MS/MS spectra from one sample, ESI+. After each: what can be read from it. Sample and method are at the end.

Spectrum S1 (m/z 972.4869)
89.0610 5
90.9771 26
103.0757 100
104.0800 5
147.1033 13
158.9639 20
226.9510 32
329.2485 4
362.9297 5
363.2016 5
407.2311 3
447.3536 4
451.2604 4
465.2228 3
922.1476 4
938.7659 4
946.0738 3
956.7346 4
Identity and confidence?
Unknown. Elutes at 649 s.

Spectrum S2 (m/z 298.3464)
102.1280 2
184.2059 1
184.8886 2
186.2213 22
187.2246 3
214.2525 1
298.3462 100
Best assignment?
The ion is C20H44N+. Class: Organonitrogen compounds. Elutes at 650 s.
Fragment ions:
298.3462: C20H44N+ precursor
186.2213: C12H28N+
102.1280: C6H16N+

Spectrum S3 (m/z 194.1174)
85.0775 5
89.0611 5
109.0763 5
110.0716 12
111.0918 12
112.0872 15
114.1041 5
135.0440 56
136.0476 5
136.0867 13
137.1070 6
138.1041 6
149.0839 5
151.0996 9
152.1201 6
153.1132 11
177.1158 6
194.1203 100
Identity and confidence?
The ion is C11H16NO2+. Elutes at 652 s.
Fragment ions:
194.1203: C11H16NO2+ precursor
135.0440: C8H7O2+ loss of C3H9N

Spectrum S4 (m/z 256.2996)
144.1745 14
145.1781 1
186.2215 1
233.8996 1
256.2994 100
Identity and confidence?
The ion is C17H38N+. Class: Organonitrogen compounds. Elutes at 653 s.
Fragment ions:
256.2994: C17H38N+ precursor
144.1745: C9H22N+

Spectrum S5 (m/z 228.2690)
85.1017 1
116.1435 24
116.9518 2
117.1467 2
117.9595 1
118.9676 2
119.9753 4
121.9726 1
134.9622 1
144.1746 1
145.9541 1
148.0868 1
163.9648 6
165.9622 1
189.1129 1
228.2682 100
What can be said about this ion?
The ion is C15H34N+. Class: Organonitrogen compounds. Elutes at 653 s.
Fragment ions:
228.2682: C15H34N+ precursor
116.1435: C7H18N+

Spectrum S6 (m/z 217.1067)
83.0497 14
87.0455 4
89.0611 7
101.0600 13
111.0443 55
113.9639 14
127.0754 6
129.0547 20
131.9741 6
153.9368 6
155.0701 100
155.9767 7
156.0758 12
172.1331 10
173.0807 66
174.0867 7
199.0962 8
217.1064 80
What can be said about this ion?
The ion is C10H17O5+. Possibly formed in the source. Elutes at 662 s.
Fragment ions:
217.1064: C10H17O5+ precursor
199.0962: C10H15O4+ loss of H2O
173.0807: C8H13O4+ loss of C2H4O
129.0547: C6H9O3+ loss of C4H8O2
127.0754: C7H11O2+ loss of C3H6O3
111.0443: C6H7O2+
101.0600: C5H9O2+
89.0611: C4H9O2+
87.0455: C4H7O2+
83.0497: C5H7O+

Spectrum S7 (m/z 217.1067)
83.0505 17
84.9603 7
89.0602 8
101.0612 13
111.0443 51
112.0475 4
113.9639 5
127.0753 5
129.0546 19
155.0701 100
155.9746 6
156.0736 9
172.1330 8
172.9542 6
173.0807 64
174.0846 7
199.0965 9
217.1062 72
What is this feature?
The ion is C10H17O5+. Elutes at 667 s.
Fragment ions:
217.1062: C10H17O5+ precursor
199.0965: C10H15O4+ loss of H2O
173.0807: C8H13O4+ loss of C2H4O
129.0546: C6H9O3+ loss of C4H8O2
127.0753: C7H11O2+ loss of C3H6O3
111.0443: C6H7O2+
101.0612: C5H9O2+
89.0602: C4H9O2+
83.0505: C5H7O+

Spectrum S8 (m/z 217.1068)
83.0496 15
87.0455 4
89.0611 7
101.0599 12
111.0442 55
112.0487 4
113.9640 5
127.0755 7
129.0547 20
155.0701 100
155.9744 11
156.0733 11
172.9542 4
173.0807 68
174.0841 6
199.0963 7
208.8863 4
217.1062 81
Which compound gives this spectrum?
The ion is C10H17O5+. Elutes at 673 s.
Fragment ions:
217.1062: C10H17O5+ precursor
199.0963: C10H15O4+ loss of H2O
173.0807: C8H13O4+ loss of C2H4O
129.0547: C6H9O3+ loss of C4H8O2
127.0755: C7H11O2+ loss of C3H6O3
111.0442: C6H7O2+
101.0599: C5H9O2+
89.0611: C4H9O2+
87.0455: C4H7O2+
83.0496: C5H7O+

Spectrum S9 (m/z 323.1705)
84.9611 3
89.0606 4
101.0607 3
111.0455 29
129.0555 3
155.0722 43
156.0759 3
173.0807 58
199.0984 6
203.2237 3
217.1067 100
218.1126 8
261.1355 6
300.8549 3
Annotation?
The ion is C14H27O8+. Class: Fatty Acyls. Elutes at 678 s.
Fragment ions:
261.1355: C12H21O6+ loss of C2H6O2
217.1067: C10H17O5+
173.0807: C8H13O4+
111.0455: C6H7O2+
89.0606: C4H9O2+

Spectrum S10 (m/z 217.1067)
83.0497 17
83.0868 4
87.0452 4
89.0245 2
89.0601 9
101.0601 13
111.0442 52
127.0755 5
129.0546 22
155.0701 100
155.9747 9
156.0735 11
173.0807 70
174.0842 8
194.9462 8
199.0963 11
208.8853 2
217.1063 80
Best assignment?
The ion is C10H17O5+. Elutes at 679 s.
Fragment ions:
217.1063: C10H17O5+ precursor
199.0963: C10H15O4+ loss of H2O
173.0807: C8H13O4+ loss of C2H4O
129.0546: C6H9O3+ loss of C4H8O2
127.0755: C7H11O2+ loss of C3H6O3
111.0442: C6H7O2+
101.0601: C5H9O2+
89.0601: C4H9O2+
83.0868: C6H11+
83.0497: C5H7O+

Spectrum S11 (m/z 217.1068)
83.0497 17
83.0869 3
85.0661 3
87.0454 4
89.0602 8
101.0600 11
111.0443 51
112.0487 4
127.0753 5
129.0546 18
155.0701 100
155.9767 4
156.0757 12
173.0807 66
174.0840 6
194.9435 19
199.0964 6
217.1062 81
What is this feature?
The ion is C10H17O5+. Elutes at 685 s.
Fragment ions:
217.1062: C10H17O5+ precursor
199.0964: C10H15O4+ loss of H2O
173.0807: C8H13O4+ loss of C2H4O
129.0546: C6H9O3+ loss of C4H8O2
127.0753: C7H11O2+ loss of C3H6O3
111.0443: C6H7O2+
101.0600: C5H9O2+
89.0602: C4H9O2+
83.0497: C5H7O+

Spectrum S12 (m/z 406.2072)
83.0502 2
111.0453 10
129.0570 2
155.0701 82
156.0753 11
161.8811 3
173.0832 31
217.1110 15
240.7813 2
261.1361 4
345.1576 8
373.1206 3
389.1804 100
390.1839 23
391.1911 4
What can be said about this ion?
The ion is C18H32NO9+. Class: Carboxylic acids and derivatives. Elutes at 686 s.
Fragment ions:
389.1804: C18H29O9+ loss of NH3
345.1576: C16H25O8+ loss of C2H7NO
111.0453: C6H7O2+

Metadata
Source: Homo sapiens
Acquired on: Q Exactive
Preparation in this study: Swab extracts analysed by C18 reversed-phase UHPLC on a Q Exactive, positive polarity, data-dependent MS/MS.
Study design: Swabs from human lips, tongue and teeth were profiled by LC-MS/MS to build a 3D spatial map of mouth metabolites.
Material: mouth swab
Method: C18 RP-UHPLC, Q Exactive, positive mode
Title: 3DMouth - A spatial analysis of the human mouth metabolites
Tags: Human, Swab, Mouth, Teeth
MassIVE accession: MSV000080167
